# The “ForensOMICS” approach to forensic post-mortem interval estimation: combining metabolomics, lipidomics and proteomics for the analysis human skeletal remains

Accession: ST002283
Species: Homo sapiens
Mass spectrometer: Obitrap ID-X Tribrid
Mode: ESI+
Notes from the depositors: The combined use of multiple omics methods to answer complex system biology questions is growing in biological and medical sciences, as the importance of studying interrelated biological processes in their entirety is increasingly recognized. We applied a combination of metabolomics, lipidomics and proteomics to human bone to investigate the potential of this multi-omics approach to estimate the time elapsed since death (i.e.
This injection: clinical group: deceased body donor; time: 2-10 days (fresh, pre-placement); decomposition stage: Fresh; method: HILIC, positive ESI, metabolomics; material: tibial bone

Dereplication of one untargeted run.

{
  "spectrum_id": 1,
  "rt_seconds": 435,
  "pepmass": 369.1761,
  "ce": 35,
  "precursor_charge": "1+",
  "peakList": {"197.091": [100, "C9H13N2O3+"], "173.091": [78, "C7H13N2O3+"], "116.070": [74, "C5H10NO2+"], "98.059": [62, "C5H8NO+"], "126.054": [53, "C6H8NO2+"], "169.097": [40, "C8H13N2O2+"], "65.034": 21, "355.886": 21, "144.880": 21, "136.147": 20, "76.889": 19, "153.816": 18, "96.126": 17}
}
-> Ion C16H25N4O6+, likely [M+H]+ of C16H24N4O6; structure open.
Ranked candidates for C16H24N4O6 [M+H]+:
  CC(NC(=O)C1CCCN1C=O)C(=O)NCC(=O)N1CCCC1C(=O)O (in silico): 0.22
  not listed: 0.78

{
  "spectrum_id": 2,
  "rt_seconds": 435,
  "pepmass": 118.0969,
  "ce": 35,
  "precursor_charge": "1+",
  "peakList": {"58.065": [100, "C3H8N+ (loss of CH4N2O)"], "76.075": [69, "C3H10NO+ (loss of CH2N2)"], "118.097": [47, "C4H12N3O+ precursor"], "59.073": 39, "72.080": 9, "73.084": 6, "86.096": 6}
}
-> Ion C4H12N3O+, likely [M+H]+ of C4H11N3O; structure open.
Ranked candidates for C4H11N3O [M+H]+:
  2-(3-hydroxypropyl)guanidine, N=C(N)NCCCO: 0.44
  not listed: 0.56

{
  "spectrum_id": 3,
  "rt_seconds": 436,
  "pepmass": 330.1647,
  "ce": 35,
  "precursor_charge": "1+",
  "peakList": {"86.096": [100, "C5H12N+"], "106.049": [93, "C3H8NO3+"], "197.128": [51, "C10H17N2O2+"], "84.044": [51, "C4H6NO+"], "60.044": [48, "C2H6NO+"], "312.154": [20, "C14H22N3O5+ (loss of H2O)"], "225.122": [20, "C11H17N2O3+"], "98.984": 15, "88.039": [14, "C3H6NO2+"], "268.315": 10, "250.087": 9}
}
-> Ion formula C14H24N3O6+; adduct and structure open.

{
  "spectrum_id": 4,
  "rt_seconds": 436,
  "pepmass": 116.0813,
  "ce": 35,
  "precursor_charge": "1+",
  "peakList": {"98.071": [100, "C4H8N3+ (loss of H2O)"], "116.081": [82, "C4H10N3O+ precursor"], "72.055": 21, "60.055": 17, "57.033": [15, "C3H5O+ (loss of CH5N3)"], "70.065": 11, "69.044": [7, "C3H5N2+ (loss of CH5NO)"], "74.060": [7, "C3H8NO+ (loss of CH2N2)"], "56.049": [6, "C3H6N+ (loss of CH4N2O)"], "55.029": [6, "C2H3N2+ (loss of C2H7NO)"]}
}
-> Ion C4H10N3O+, likely [M+H]+ of C4H9N3O; structure open.
Ranked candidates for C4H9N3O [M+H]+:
  2-amino-1,4,5,6-tetrahydropyrimidin-6-ol, NC1=NCCC(O)N1: 0.34
  2-(3-oxopropyl)guanidine, NC(N)=NCCC=O: 0.04
  not listed: 0.62

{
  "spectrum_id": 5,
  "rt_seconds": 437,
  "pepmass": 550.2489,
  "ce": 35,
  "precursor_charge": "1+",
  "peakList": {"136.075": [100, "C8H10NO+"], "223.107": [25, "C11H15N2O3+"], "89.059": [17, "C4H9O2+"], "447.223": 15, "429.213": 12, "239.102": [12, "C11H15N2O4+"], "197.128": [8, "C10H17N2O2+"], "251.102": [8, "C12H15N2O4+"], "457.208": 8, "312.155": [8, "C14H22N3O5+"], "326.134": [7, "C14H20N3O6+"], "225.122": [7, "C11H17N2O3+"], "133.085": [6, "C6H13O3+"], "86.096": [5, "C5H12N+"], "205.097": [5, "C11H13N2O2+"], "475.217": [4, "C23H31N4O7+ (loss of C2H5NO2)"], "177.111": [4, "C8H17O4+"]}
}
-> Ion C25H36N5O9+, likely [M+H]+ of C25H35N5O9; structure open. Likely class: Polypeptides.
Ranked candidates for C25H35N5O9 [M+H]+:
  CC(C)CC(NC(=O)C1CCC(=O)N1)C(=O)NC(CO)C(=O)NC(Cc1ccc(O)cc1)C(=O)NCC(=O)O (in silico): 0.12
  CCC(C)C(NC(=O)C1CCC(=O)N1)C(=O)NC(CO)C(=O)NC(Cc1ccc(O)cc1)C(=O)NCC(=O)O (in silico): 0.04
  not listed: 0.84

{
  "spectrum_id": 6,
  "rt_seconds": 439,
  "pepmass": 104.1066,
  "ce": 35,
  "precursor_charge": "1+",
  "peakList": {"104.106": [100, "C5H14NO+ precursor"], "60.080": [39, "C3H10N+ (loss of C2H4O)"], "58.065": [22, "C3H8N+ (loss of C2H6O)"], "74.107": 3}
}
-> Ion formula C5H14NO+; adduct and structure open. Likely class: Organonitrogen compounds.

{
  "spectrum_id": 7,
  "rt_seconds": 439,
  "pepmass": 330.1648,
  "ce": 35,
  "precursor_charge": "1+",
  "peakList": {"106.049": [100, "C3H8NO3+"], "86.096": [96, "C5H12N+"], "197.128": [75, "C10H17N2O2+"], "84.044": [62, "C4H6NO+"], "60.044": [46, "C2H6NO+"], "98.984": 41, "88.039": [24, "C3H6NO2+"], "312.154": [20, "C14H22N3O5+ (loss of H2O)"], "225.123": [17, "C11H17N2O3+"], "271.952": 13, "117.974": 12}
}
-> Ion formula C14H24N3O6+; adduct and structure open.

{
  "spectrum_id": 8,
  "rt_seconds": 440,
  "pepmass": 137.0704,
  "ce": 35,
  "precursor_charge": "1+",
  "peakList": {"137.070": [100, "C7H9N2O+ precursor"], "94.065": [42, "C6H8N+ (loss of HNCO)"], "110.059": [18, "C6H8NO+ (loss of HCN)"], "96.044": [8, "C5H6NO+ (loss of C2H3N)"], "93.057": 4, "92.049": [3, "C6H6N+ (loss of CH3NO)"], "67.054": [3, "C5H7+ (loss of C2H2N2O)"], "65.038": [3, "C5H5+ (loss of C2H4N2O)"], "53.038": [3, "C4H5+ (loss of C3H4N2O)"], "79.041": 2}
}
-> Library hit: 1-Methylnicotinamide; C7H9N2O; [M]+; C[n+]1cccc(C(N)=O)c1.

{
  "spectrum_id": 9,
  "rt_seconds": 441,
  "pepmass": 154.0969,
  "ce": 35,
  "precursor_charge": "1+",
  "peakList": {"95.060": [100, "C5H7N2+ from *CCc1cnc[nH]1"], "112.086": [16, "C5H10N3+ (loss of C2H2O)"], "154.097": [8, "C7H12N3O+ precursor"], "68.049": [7, "C4H6N+ (loss of C3H6N2O)"], "136.086": [6, "C7H10N3+ (loss of H2O)"]}
}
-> Putatively N-Acetylhistamine (C7H11N3O, [M+H]+): c1nc[nH]c1CCN=C(C)O

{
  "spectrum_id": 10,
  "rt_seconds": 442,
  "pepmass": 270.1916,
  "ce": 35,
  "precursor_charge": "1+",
  "peakList": {"211.143": [100, "C11H19N2O2+ (loss of CH5N3)"], "270.192": [90, "C12H24N5O2+ precursor"], "183.149": [67, "C10H19N2O+ (loss of C2H5N3O)"], "98.060": [45, "C5H8NO+"], "114.055": [23, "C5H8NO2+"], "142.049": 22, "199.070": 22, "166.122": [20, "C10H16NO+"], "70.065": [20, "C4H8N+"], "168.977": 17, "253.166": 16}
}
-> Ion C12H24N5O2+, likely [M+H]+ of C12H23N5O2; structure open.
Ranked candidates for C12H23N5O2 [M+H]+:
  cyclo(L-Leu-Arg), CC(C)CC1NC(=O)C(CCCNC(=N)N)NC1=O: 0.33
  CCC(C)C1NC(=O)C(CCCNC(=N)N)NC1=O (in silico): 0.05
  not listed: 0.62

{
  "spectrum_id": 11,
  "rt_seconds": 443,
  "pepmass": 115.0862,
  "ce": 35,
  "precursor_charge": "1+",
  "peakList": {"115.086": [100, "C5H11N2O+ precursor"], "97.076": [49, "C5H9N2+ (loss of H2O)"], "56.049": [21, "C3H6N+ (loss of C2H5NO)"], "54.034": [21, "C3H4N+ (loss of C2H7NO)"], "80.049": [10, "C5H6N+ (loss of H2O + NH3)"], "72.080": [7, "C4H10N+ (loss of HNCO)"], "55.054": [6, "C4H7+ (loss of CH4N2O)"], "70.065": [5, "C4H8N+ (loss of CH3NO)"], "55.018": [5, "C3H3O+ (loss of C2H8N2)"], "53.038": [5, "C4H5+ (loss of CH6N2O)"], "57.033": [4, "C3H5O+ (loss of C2H6N2)"], "98.060": [4, "C5H8NO+ (loss of NH3)"], "74.002": 3, "72.959": 3, "94.900": 3}
}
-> Ion formula C5H11N2O+; adduct and structure open.

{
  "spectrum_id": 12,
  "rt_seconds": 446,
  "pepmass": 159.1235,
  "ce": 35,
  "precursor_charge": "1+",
  "peakList": {"100.075": [100, "C5H10NO+ (loss of CH5N3)"], "159.123": [34, "C6H15N4O+ precursor"], "142.097": [26, "C6H12N3O+ (loss of NH3)"], "72.080": [22, "C4H10N+ (loss of C2H5N3O)"], "58.028": [18, "C2H4NO+"], "99.091": [12, "C5H11N2+ (loss of CH4N2O)"], "60.055": 8, "55.054": 6, "114.102": [6, "C5H12N3+ (loss of CH3NO)"], "117.102": [5, "C5H13N2O+ (loss of CH2N2)"]}
}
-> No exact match. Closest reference: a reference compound, C=CC(=O)NCCCCN=C(N)N ([M+H]+ 185.1397), shifted by -26.0157 (-C2H2). Formula C6H14N4O, [M+H]+. Likely change: C2H2 fewer. Treat the relationship as a lead only.

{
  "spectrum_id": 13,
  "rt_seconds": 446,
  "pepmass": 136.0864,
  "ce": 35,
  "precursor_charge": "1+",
  "peakList": {"95.060": [100, "C5H7N2+ (loss of C2H3N)"], "68.049": [23, "C4H6N+ (loss of C3H4N2)"], "67.891": 5, "136.087": [5, "C7H10N3+ precursor"], "78.018": 5}
}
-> Ion formula C7H10N3+; adduct and structure open.

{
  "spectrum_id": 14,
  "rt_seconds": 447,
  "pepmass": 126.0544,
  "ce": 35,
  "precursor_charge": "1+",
  "peakList": {"126.054": [100, "C6H8NO2+ precursor"], "53.038": [10, "C4H5+ (loss of C2H3NO2)"], "71.012": [8, "C3H3O2+ (loss of C3H5N)"], "81.033": [8, "C5H5O+ (loss of CH3NO)"], "84.959": 8, "108.044": [8, "C6H6NO+ (loss of H2O)"], "80.049": [7, "C5H6N+ (loss of CH2O2)"], "56.049": [7, "C3H6N+ (loss of C3H2O2)"], "56.964": 7, "70.065": [5, "C4H8N+ (loss of C2O2)"], "109.028": [3, "C6H5O2+ (loss of NH3)"], "98.060": [3, "C5H8NO+ (loss of CO)"], "54.034": [3, "C3H4N+ (loss of C3H4O2)"], "57.033": [3, "C3H5O+ (loss of C3H3NO)"], "102.970": 2, "55.054": [2, "C4H7+ (loss of C2HNO2)"]}
}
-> Ion C6H8NO2+, likely [M+H]+ of C6H7NO2; structure open.
Ranked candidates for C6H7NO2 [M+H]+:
  7-methyl-4H-1,4-oxazepin-5-one, CC1=CC(=O)NC=CO1: 0.09
  2-methyl-4H-1,4-oxazepin-5-one, CC1=CNC(=O)C=CO1: 0.06
  Cc1occc(=O)c1N (in silico): 0.04
  2-methyl-1,4-oxazepin-6-ol, CC1=CN=CC(O)=CO1: 0.03
  Cc1c(N)occc1=O (in silico): 0.03
  not listed: 0.75

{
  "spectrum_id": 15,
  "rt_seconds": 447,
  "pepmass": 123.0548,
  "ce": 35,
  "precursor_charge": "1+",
  "peakList": {"81.044": [100, "C4H5N2+ (loss of C2H2O)"], "95.060": [36, "C5H7N2+ (loss of CO)"], "123.055": [32, "C6H7N2O+ precursor"], "68.049": [10, "C4H6N+ (loss of C2HNO)"], "54.034": [8, "C3H4N+ (loss of C3H3NO)"]}
}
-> Ion formula C6H7N2O+; adduct and structure open.

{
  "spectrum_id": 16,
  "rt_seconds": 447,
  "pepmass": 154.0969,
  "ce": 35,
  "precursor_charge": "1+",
  "peakList": {"95.060": [100, "C5H7N2+ from *CCc1cnc[nH]1"], "112.086": [18, "C5H10N3+ (loss of C2H2O)"], "154.097": [10, "C7H12N3O+ precursor"], "68.049": [7, "C4H6N+ (loss of C3H6N2O)"], "136.086": [6, "C7H10N3+ (loss of H2O)"]}
}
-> Putatively N-Acetylhistamine (C7H11N3O, [M+H]+): CC(O)=NCCc1cnc[nH]1

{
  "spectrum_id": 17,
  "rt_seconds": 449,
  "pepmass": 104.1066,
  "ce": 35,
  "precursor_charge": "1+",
  "peakList": {"104.106": [100, "C5H14NO+ precursor"], "60.080": [55, "C3H10N+ (loss of C2H4O)"], "58.065": [19, "C3H8N+ (loss of C2H6O)"], "64.030": 4}
}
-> Ion formula C5H14NO+; adduct and structure open.

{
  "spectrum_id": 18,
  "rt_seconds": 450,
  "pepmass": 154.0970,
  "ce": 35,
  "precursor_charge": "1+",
  "peakList": {"95.060": [100, "C5H7N2+ from *CCc1cnc[nH]1"], "112.086": [14, "C5H10N3+ (loss of C2H2O)"], "154.097": [12, "C7H12N3O+ precursor"], "136.086": [6, "C7H10N3+ (loss of H2O)"], "83.060": [6, "C4H7N2+ from *Cc1cnc[nH]1"], "68.049": [6, "C4H6N+ (loss of C3H6N2O)"]}
}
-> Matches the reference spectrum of N-Acetylhistamine. Formula C7H11N3O, ion [M+H]+, structure c1ncc(CCN=C(C)O)[nH]1.

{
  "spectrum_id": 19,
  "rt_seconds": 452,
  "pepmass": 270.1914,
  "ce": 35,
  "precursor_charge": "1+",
  "peakList": {"211.143": [100, "C11H19N2O2+ (loss of CH5N3)"], "270.191": [91, "C12H24N5O2+ precursor"], "183.148": [36, "C10H19N2O+ (loss of C2H5N3O)"], "98.059": [22, "C5H8NO+"], "166.122": [15, "C10H16NO+"], "70.065": [14, "C4H8N+"], "138.127": [13, "C9H16N+"], "253.165": [11, "C12H21N4O2+ (loss of NH3)"], "244.152": 11, "98.014": 9, "110.094": 8}
}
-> Ion C12H24N5O2+, likely [M+H]+ of C12H23N5O2; structure open.
Ranked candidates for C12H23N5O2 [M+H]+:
  cyclo(L-Leu-Arg), CC(C)CC1NC(=O)C(CCCNC(=N)N)NC1=O: 0.44
  CCC(C)C1NC(=O)C(CCCNC(=N)N)NC1=O (in silico): 0.07
  not listed: 0.49

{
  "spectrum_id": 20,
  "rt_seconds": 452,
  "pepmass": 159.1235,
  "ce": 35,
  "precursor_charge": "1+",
  "peakList": {"100.075": [100, "C5H10NO+ (loss of CH5N3)"], "159.123": [38, "C6H15N4O+ precursor"], "72.080": [20, "C4H10N+ (loss of C2H5N3O)"], "142.097": [20, "C6H12N3O+ (loss of NH3)"], "58.028": [17, "C2H4NO+"], "99.091": [12, "C5H11N2+ (loss of CH4N2O)"], "55.054": 9, "117.102": [8, "C5H13N2O+ (loss of CH2N2)"], "60.055": 5, "97.075": [4, "C5H9N2+ (loss of CH6N2O)"]}
}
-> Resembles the [M+H]+ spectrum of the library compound (CCCCC(=O)NCCCCN=C(N)N, m/z 215.1866); the precursor differs by -C4H8. Likely C6H14N4O, observed as [M+H]+. The link is tentative.
